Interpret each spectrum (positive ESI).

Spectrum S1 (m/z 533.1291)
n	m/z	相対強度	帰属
1	70.0658	7
2	72.0814	6
3	86.0974	8
4	110.0703	5
5	116.0709	9
6	145.0277	6	C9H5O2+
7	155.0822	10
8	159.0915	7
9	160.0422	10
10	177.0549	20	C10H9O3+
11	181.0466	5
12	285.0759	100	C16H13O5+
13	286.0797	16
14	287.0513	5
What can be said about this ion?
Composition C25H25O13+; not identified further. Elutes at 3.6 min.

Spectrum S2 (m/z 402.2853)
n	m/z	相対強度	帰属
1	79.0542	5	C6H7+
2	81.0709	15	C6H9+
3	85.0294	8	C4H5O2+
4	93.0704	5	C7H9+
5	95.0862	28	C7H11+
6	107.0866	11	C8H11+
7	121.1015	16	C9H13+
8	137.1321	30	C10H17+
9	144.1012	10
10	155.1436	32	C10H19O+
11	163.1488	33	C12H19+
12	181.1596	35	C12H21O+
13	199.1704	26	C12H23O2+
14	402.2841	100	precursor
Which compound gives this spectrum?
Composition C21H40NO6+; not identified further. Elutes at 4.7 min.

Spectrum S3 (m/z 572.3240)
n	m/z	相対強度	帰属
1	126.0225	42	C2H8NO3S+
2	236.0596	26	C8H14NO5S+
3	251.1798	36	C19H23+
4	295.2444	14
5	319.2430	49
6	375.2674	21	C27H35O+
7	393.2813	20
8	500.2828	100	C29H42NO4S+ (loss of H8O4)
9	501.2846	30
10	502.2915	13
11	518.2926	64	C29H44NO5S+ (loss of 3 H2O)
12	519.2954	22
13	520.2994	18
14	536.3040	18	C29H46NO6S+ (loss of 2 H2O)
Best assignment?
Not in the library, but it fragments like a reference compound (CC(CCC(O)C(C)C(=O)NCCS(=O)(=O)O)C1CCC2C3C(O)CC4CC(O)CCC4(C)C3CC(O)C12C) offset by -2.0157 = -H2. Likely C29H49NO8S, observed as [M+H]+. Reads as two fewer hydrogens (one more ring or double bond). The formula is firmer than the structure. Elutes at 4.8 min.

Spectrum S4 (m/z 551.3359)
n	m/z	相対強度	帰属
1	85.0288	17	C4H5O2+
2	126.0220	22	C2H8NO3S+
3	144.1020	9	C7H14NO2+
4	237.2203	7
5	283.2249	6
6	301.2376	16	C17H33O4+
7	302.2403	5
8	339.2546	7	C20H35O4+
9	372.2214	15	C19H34NO4S+
10	390.2329	10	C19H36NO5S+
11	425.3360	13	C24H45N2O4+
12	426.3224	89	C24H44NO5+
13	427.3245	22
14	551.3358	100
Annotation?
Likely formula C26H50N2O8S ([M+H]+, ion C26H51N2O8S+). Elutes at 4.9 min.
Structure candidates for C26H50N2O8S [M+H]+, most likely first: C[N+](C)(C)CC(CC(=O)[O-])OC(=O)CCCCCCCCCCCCCCCC(=O)NCCS(=O)(=O)O (in silico) 20% | not listed 80%

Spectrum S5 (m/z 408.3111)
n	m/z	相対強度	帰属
1	85.0280	8	C4H5O2+
2	95.0843	6
3	159.1171	6	C12H15+
4	185.1328	8	C14H17+
5	189.1645	6	C14H21+
6	193.1208	6
7	209.1185	100	C12H17O3+
8	210.1217	25
9	237.1625	9
10	299.1414	6
11	319.2433	6	C24H31+ (loss of H11NO4)
12	337.2580	13
13	354.2781	15	C24H36NO+ (loss of 3 H2O)
14	367.1389	12
Best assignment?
Composition C24H42NO4+; not identified further. Elutes at 4.9 min.
Structure candidates for C24H38O4 [M+NH4]+, most likely first: Apocholic acid, CC(CCC(=O)O)C1CCC2=C3CCC4CC(O)CCC4(C)C3CC(O)C21C 18% | 3a,7k-chenodeoxy-cholic-acid, CC(CCC(=O)O)C1CCC2C3C(=O)CC4CC(O)CCC4(C)C3CCC12C 4% | not listed 78%

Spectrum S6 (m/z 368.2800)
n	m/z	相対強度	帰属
1	85.0290	100	C4H5O2+
2	86.0308	5
3	95.0870	12
4	133.1011	10	C10H13+
5	144.1033	14
6	157.0529	6
7	163.1492	7	C12H19+
8	189.1621	5
9	368.2813	39	precursor
Annotation?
Composition C21H38NO4+; not identified further. Elutes at 5.6 min.

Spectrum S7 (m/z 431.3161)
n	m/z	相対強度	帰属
1	95.0864	21	C7H11+
2	97.0652	66	C6H9O+
3	123.1159	22
4	147.1171	28	C11H15+
5	149.0968	28	C10H13O+
6	173.1316	21
7	177.1280	100	C12H17O+
8	269.1913	44	C19H25O+
9	297.2222	26	C21H29O+
10	367.2990	38	C26H39O+ (loss of CH2O2 + H2O)
11	377.2841	30	C27H37O+ (loss of 3 H2O)
12	395.2942	84	C27H39O2+ (loss of 2 H2O)
13	413.3063	30	C27H41O3+ (loss of H2O)
14	431.3161	33	precursor
Best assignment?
[M+H]+ of C27H42O4; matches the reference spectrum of CC(CCCC(C)C1CCC2C3C(O)CC4=CC(=O)CCC4(C)C3CCC12C)C(=O)O. Isomers are not excluded. Elutes at 5.8 min.

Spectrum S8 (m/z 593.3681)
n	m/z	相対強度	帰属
1	97.0650	14	C6H9O+
2	177.1275	15	C12H17O+
3	269.1914	15	C19H25O+
4	297.2202	11
5	367.2990	20	C26H39O+
6	368.3029	6
7	377.2825	14
8	378.2842	5
9	395.2949	58	C27H39O2+
10	396.2982	18
11	413.3053	33	C27H41O3+
12	414.3085	11
13	431.3153	100	C27H43O4+
14	432.3193	35
What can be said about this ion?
Likely formula C33H52O9 ([M+H]+, ion C33H53O9+). Elutes at 5.8 min.

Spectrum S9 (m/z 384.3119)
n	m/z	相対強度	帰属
1	85.0291	100	C4H5O2+
2	95.0852	5	C7H11+
3	97.1035	5
4	109.1004	6
5	111.1165	7	C8H15+
6	123.1184	5
7	136.9238	5
8	137.1302	5
9	144.1036	18
10	154.9323	4
11	243.2329	6	C15H31O2+
12	327.2534	23	C19H35O4+ (loss of C3H7N)
13	384.3146	15	precursor
Identity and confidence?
Composition C22H42NO4+; not identified further. Class: Fatty Acyls. Elutes at 6.2 min.

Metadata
Organism: Acinonyx jubatus
Instrument: maXis
Preparation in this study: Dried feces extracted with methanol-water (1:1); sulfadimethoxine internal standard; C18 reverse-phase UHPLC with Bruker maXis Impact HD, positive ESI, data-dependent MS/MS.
Run details: material: feces; method: C18 positive ESI maXis; health: healthy; treatment: original diet (Special Beef)
Data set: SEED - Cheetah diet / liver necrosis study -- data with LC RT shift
Keywords: cheetah, liver, diet, food, fecal, retention time shift
